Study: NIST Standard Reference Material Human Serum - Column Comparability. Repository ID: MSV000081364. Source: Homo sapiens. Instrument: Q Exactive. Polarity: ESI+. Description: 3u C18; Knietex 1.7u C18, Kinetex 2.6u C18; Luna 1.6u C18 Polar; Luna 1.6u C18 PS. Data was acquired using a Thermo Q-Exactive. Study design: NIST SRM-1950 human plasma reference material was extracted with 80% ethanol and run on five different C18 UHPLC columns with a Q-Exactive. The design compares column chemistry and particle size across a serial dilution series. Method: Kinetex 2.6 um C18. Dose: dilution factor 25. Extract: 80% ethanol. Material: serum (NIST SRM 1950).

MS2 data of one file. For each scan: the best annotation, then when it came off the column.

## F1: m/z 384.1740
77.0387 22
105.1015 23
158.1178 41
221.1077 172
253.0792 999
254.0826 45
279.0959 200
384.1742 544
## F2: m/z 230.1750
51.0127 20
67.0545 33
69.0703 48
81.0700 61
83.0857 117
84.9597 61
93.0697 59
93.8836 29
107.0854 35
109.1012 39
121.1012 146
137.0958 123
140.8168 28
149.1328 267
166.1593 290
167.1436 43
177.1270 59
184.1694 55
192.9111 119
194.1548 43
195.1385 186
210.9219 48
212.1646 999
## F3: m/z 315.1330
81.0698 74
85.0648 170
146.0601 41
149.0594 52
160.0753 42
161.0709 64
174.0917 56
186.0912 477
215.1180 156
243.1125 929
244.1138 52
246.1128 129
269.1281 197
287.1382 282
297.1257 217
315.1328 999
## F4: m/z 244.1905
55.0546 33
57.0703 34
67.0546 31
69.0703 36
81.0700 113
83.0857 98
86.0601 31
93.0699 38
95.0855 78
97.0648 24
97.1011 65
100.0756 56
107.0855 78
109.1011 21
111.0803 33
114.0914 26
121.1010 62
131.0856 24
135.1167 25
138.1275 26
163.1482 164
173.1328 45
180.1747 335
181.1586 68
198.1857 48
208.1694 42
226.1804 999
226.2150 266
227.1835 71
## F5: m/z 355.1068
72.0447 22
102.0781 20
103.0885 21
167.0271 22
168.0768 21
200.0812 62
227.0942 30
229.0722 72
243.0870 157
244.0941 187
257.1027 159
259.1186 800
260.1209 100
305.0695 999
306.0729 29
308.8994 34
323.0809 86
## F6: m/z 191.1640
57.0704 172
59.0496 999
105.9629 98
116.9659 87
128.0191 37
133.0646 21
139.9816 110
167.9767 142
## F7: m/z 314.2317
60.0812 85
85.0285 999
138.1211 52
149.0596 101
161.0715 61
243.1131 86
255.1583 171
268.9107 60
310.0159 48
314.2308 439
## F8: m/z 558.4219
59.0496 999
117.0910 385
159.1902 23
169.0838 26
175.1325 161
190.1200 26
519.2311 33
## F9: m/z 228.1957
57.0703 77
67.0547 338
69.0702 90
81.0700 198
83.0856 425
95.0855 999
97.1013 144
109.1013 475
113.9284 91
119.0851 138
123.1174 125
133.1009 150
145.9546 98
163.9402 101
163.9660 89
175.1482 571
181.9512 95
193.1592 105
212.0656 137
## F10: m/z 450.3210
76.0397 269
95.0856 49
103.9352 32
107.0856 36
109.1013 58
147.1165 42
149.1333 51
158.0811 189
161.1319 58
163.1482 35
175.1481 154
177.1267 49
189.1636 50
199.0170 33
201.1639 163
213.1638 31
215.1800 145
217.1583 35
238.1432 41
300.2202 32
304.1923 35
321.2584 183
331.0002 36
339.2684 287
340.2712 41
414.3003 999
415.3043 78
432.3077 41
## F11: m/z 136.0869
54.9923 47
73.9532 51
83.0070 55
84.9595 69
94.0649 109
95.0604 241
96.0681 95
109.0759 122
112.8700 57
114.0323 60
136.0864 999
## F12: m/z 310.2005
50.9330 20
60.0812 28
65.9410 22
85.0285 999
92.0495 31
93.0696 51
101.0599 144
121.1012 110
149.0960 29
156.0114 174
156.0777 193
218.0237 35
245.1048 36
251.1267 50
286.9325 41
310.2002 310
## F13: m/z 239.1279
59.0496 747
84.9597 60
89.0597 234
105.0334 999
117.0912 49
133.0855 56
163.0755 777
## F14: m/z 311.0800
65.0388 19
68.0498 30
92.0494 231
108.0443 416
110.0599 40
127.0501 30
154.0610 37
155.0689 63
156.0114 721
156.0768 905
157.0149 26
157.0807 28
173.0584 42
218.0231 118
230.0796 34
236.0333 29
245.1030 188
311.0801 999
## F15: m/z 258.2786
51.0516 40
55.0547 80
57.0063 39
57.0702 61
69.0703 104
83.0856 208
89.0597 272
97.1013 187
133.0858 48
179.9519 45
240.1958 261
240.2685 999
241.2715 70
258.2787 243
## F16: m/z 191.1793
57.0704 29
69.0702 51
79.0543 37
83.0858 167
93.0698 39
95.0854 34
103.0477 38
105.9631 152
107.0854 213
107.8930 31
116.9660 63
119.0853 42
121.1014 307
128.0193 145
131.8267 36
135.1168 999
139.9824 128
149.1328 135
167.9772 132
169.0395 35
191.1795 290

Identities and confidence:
F1 (384.1740): Best structure, with high confidence: Quetiapine, OCCOCCN1CCN(C2=Nc3ccccc3Sc3ccccc32)CC1 (C21H25N3O2S, [M+H]+). Confidence 0.92. Elutes at 4.6 min.
Chance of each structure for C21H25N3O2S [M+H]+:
- Quetiapine, OCCOCCN1CCN(C2=Nc3ccccc3Sc3ccccc32)CC1 0.92
- none of these 0.08
Assigned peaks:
- 158.1178 C8H16NO2+
- 221.1077 C15H13N2+ loss of C6H13NO2S
- 253.0792 C15H13N2S+ loss of C6H13NO2
- 279.0959 C17H15N2S+ loss of C4H11NO2
- 384.1742 precursor
F2 (230.1750): C12H24NO3+; most likely C12H23NO3 as [M+H]+. No structure assigned. Elutes at 5.0 min.
Chance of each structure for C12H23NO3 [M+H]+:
- 12-amino-12-oxododecanoic acid, NC(=O)CCCCCCCCCCC(=O)O (in silico) 0.21
- none of these 0.79
Assigned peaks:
- 69.0703 C5H9+ loss of C7H15NO3
- 81.0700 C6H9+ loss of C6H15NO3
- 83.0857 C6H11+ loss of C6H13NO3
- 93.0697 C7H9+ loss of C5H15NO3
- 121.1012 C9H13+ loss of C3H11NO3
- 137.0958 C9H13O+ loss of C3H11NO2
- 149.1328 C11H17+ loss of CH7NO3
- 166.1593 C11H20N+ loss of CH2O2 + H2O
- 167.1436 C11H19O+ loss of CH5NO2
- 177.1270 C12H17O+ loss of 2 H2O + NH3
- 184.1694 C11H22NO+ loss of CH2O2
- 194.1548 C12H20NO+ loss of 2 H2O
- 195.1385 C12H19O2+ loss of H2O + NH3
- 212.1646 C12H22NO2+ loss of H2O
F3 (315.1330): Composition C17H19N2O4+; not identified further. Elutes at 5.2 min.
Assigned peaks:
- 81.0698 C6H9+
- 85.0648 C5H9O+
- 146.0601 C9H8NO+ loss of C8H11NO3
- 149.0594 C9H9O2+ loss of C8H10N2O2
- 160.0753 C10H10NO+ loss of C7H9NO3
- 161.0709 C9H9N2O+ loss of C8H10O3
- 174.0917 C11H12NO+ loss of C6H7NO3
- 186.0912 C12H12NO+ loss of C5H7NO3
- 215.1180 C13H15N2O+ loss of C4H4O3
- 243.1125 C14H15N2O2+ loss of C3H4O2
- 246.1128 C14H16NO3+ loss of C3H3NO
- 269.1281 C16H17N2O2+ loss of CH2O2
- 287.1382 C16H19N2O3+ loss of CO
- 315.1328 precursor
F4 (244.1905): C13H26NO3+; most likely C13H25NO3 as [M+H]+. No structure assigned. Confidence 0.98. Elutes at 5.4 min.
Chance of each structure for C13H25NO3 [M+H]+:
- 13-amino-13-oxotridecanoic acid, NC(=O)CCCCCCCCCCCC(=O)O (in silico) 0.21
- none of these 0.79
Assigned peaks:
- 81.0700 C6H9+ loss of C7H17NO3
- 83.0857 C6H11+ loss of C7H15NO3
- 95.0855 C7H11+ loss of C6H15NO3
- 97.1011 C7H13+ loss of C6H13NO3
- 100.0756 C5H10NO+ loss of C8H16O2
- 107.0855 C8H11+ loss of C5H15NO3
- 121.1010 C9H13+ loss of C4H13NO3
- 163.1482 C12H19+ loss of CH7NO3
- 173.1328 C13H17+ loss of H9NO3
- 180.1747 C12H22N+ loss of CH2O2 + H2O
- 181.1586 C12H21O+ loss of CH5NO2
- 198.1857 C12H24NO+ loss of CH2O2
- 208.1694 C13H22NO+ loss of 2 H2O
- 226.1804 C13H24NO2+ loss of H2O
F5 (355.1068): C14H19N4O5S+; most likely C14H18N4O5S as [M+H]+. No structure assigned. Elutes at 5.2 min.
Assigned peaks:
- 200.0812 C11H10N3O+ loss of C3H9NO4S
- 229.0722 C11H9N4O2+ loss of C3H10O3S
- 243.0870 C12H11N4O2+ loss of C2H8O3S
- 257.1027 C13H13N4O2+ loss of CH6O3S
- 259.1186 C13H15N4O2+ loss of CH4O3S
- 305.0695 C13H13N4O3S+ loss of CH6O2
- 323.0809 C13H15N4O4S+ loss of CH4O
F6 (191.1640): C10H23O3+; most likely C10H22O3 as [M+H]+. No structure assigned. Confidence 0.99. Elutes at 5.0 min.
Chance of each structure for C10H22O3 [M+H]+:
- 1-(1-butoxypropan-2-yloxy)propan-2-ol, CCCCOCC(C)OCC(C)O 0.21
- 3-(3-butoxypropoxy)propan-1-ol, CCCCOCCCOCCCO (in silico) 0.05
- 2-(2-butoxypropoxy)propan-1-ol, CCCCOC(C)COC(C)CO 0.04
- none of these 0.70
Assigned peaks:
- 57.0704 C4H9+ loss of C6H14O3
- 59.0496 C3H7O+ loss of C7H16O2
F7 (314.2317): Lipid: CAR 10:1 (C17H31NO4, [M+H]+). Elutes at 5.3 min.
Assigned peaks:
- 60.0812 C3H10N+
- 85.0285 C4H5O2+
- 149.0596 C9H9O2+ loss of C8H23NO2
- 255.1583 C14H23O4+ loss of C3H9N
- 314.2308 precursor
F8 (558.4219): Best structure, with high confidence: PPG (9), CC(O)COC(C)COC(C)COC(C)COC(C)COC(C)COC(C)COC(C)COC(C)CO (C27H56O10, [M+NH4]+). Elutes at 5.9 min.
Chance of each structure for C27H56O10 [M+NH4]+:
- PPG (9), CC(O)COC(C)COC(C)COC(C)COC(C)COC(C)COC(C)COC(C)COC(C)CO 0.97
- none of these 0.03
Assigned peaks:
- 59.0496 C3H7O+
- 117.0910 C6H13O2+
- 175.1325 C9H19O3+
F9 (228.1957): Composition C13H26NO2+; not identified further. Elutes at 5.7 min.
Assigned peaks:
- 57.0703 C4H9+ loss of C9H17NO2
- 67.0547 C5H7+ loss of C8H19NO2
- 69.0702 C5H9+ loss of C8H17NO2
- 81.0700 C6H9+ loss of C7H17NO2
- 83.0856 C6H11+ loss of C7H15NO2
- 95.0855 C7H11+ loss of C6H15NO2
- 97.1013 C7H13+ loss of C6H13NO2
- 109.1013 C8H13+ loss of C5H13NO2
- 119.0851 C9H11+ loss of C4H15NO2
- 123.1174 C9H15+ loss of C4H11NO2
- 133.1009 C10H13+ loss of C3H13NO2
- 175.1482 C13H19+ loss of 2 H2O + NH3
- 193.1592 C13H21O+ loss of H2O + NH3
F10 (450.3210): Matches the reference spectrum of Glycoursodeoxycholic acid. Formula C26H43NO5, ion [M+H]+, structure C1C(O)CCC2(C)C1CC(O)C1C2CCC2(C)C(C(C)CCC(=O)NCC(=O)O)CCC12. Elutes at 6.1 min.
Assigned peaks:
- 76.0397 C2H6NO2+
- 149.1333 C11H17+
- 158.0811 C7H12NO3+ from *C(C)CCC(=O)NCC(=O)O
- 161.1319 C12H17+
- 175.1481 C13H19+
- 189.1636 C14H21+
- 201.1639 C15H21+
- 215.1800 C16H23+
- 238.1432 C13H20NO3+
- 321.2584 C24H33+ loss of C2H11NO5
- 339.2684 C24H35O+ loss of C2H9NO4
- 414.3003 C26H40NO3+ loss of 2 H2O
F11 (136.0869): Composition C7H10N3+; not identified further. Confidence 0.97. Elutes at 5.0 min.
Assigned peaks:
- 94.0649 C6H8N+ loss of CH2N2
- 95.0604 C5H7N2+ loss of C2H3N
- 109.0759 C6H9N2+ loss of HCN
- 136.0864 precursor
F12 (310.2005): Lipid: CAR 10:3 (C17H27NO4, [M+H]+). Elutes at 4.9 min.
Assigned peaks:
- 85.0285 C4H5O2+
- 93.0696 C7H9+
- 101.0599 C5H9O2+
- 121.1012 C9H13+ loss of C8H15NO4
- 251.1267 C14H19O4+ loss of C3H9N
- 310.2002 precursor
F13 (239.1279): C13H19O4+; most likely C13H18O4 as [M+H]+. No structure assigned. Confidence 0.98. Elutes at 5.4 min.
Chance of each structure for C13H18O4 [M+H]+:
- 2-[2-(2-methoxyethoxy)ethoxy]-1-phenylethanone, COCCOCCOCC(=O)c1ccccc1 0.14
- 1-(2-hydroxypropoxy)propan-2-yl benzoate, CC(O)COCC(C)OC(=O)c1ccccc1 0.09
- none of these 0.77
Assigned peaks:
- 59.0496 C3H7O+ loss of C10H12O3
- 89.0597 C4H9O2+ loss of C9H10O2
- 105.0334 C7H5O+ loss of C6H14O3
- 117.0912 C6H13O2+ loss of C7H6O2
- 133.0855 C6H13O3+ loss of C7H6O
- 163.0755 C10H11O2+ loss of C3H8O2
F14 (311.0800): Putatively Sulfadimethoxine (C12H14N4O4S, [M+H]+): COc1cc(NS(=O)(=O)c2ccc(N)cc2)nc(OC)n1 The spectrum does not separate it from Sulfadoxine (COc1ncnc(NS(=O)(=O)c2ccc(N)cc2)c1OC). Elutes at 4.7 min.
Assigned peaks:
- 65.0388 C5H5+
- 68.0498 C4H6N+
- 92.0494 C6H6N+
- 108.0443 C6H6NO+
- 110.0599 C6H8NO+
- 127.0501 C5H7N2O2+ loss of C7H8N2O2S
- 154.0610 C6H8N3O2+ loss of C6H7NO2S
- 156.0114 C6H6NO2S+ loss of C6H9N3O2
- 156.0768 C6H10N3O2+ loss of C6H5NO2S
- 218.0231 C6H8N3O4S+ loss of C6H7N
- 245.1030 C12H13N4O2+ loss of H2O2S
- 311.0801 precursor
F15 (258.2786): C16H36NO+; most likely C16H35NO as [M+H]+. No structure assigned. Confidence 0.95. Elutes at 5.7 min.
Chance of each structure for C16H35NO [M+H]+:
- 1-aminohexadecan-2-ol, CCCCCCCCCCCCCCC(O)CN 0.22
- CCCCCCCCCCCCC(O)CCCN (in silico) 0.03
- none of these 0.75
Assigned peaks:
- 55.0547 C4H7+
- 57.0702 C4H9+
- 69.0703 C5H9+ loss of C11H27NO
- 83.0856 C6H11+ loss of C10H25NO
- 97.1013 C7H13+ loss of C9H23NO
- 240.2685 C16H34N+ loss of H2O
- 258.2787 precursor
F16 (191.1793): Composition C14H23+; not identified further. Confidence 1.00. Elutes at 6.3 min.
Chance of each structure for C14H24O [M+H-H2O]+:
- CC(C)=CC1(O)C2(C)CCC(C2)C1(C)C 0.08
- 2-methyl-4-(2,6,6-trimethylcyclohexen-1-yl)but-3-en-2-ol, CC1=C(C=CC(C)(C)O)C(C)(C)CCC1 0.04
- 1,2,3,3,5,6-hexamethylbicyclo[2.2.2]oct-5-en-2-ol, CC1=C(C)C2(C)CCC1C(C)(C)C2(C)O 0.03
- none of these 0.85
Assigned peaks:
- 69.0702 C5H9+ loss of C9H14
- 83.0858 C6H11+ loss of C8H12
- 107.0854 C8H11+ loss of C6H12
- 119.0853 C9H11+ loss of C5H12
- 121.1014 C9H13+ loss of C5H10
- 135.1168 C10H15+ loss of C4H8
- 149.1328 C11H17+ loss of C3H6
- 191.1795 precursor
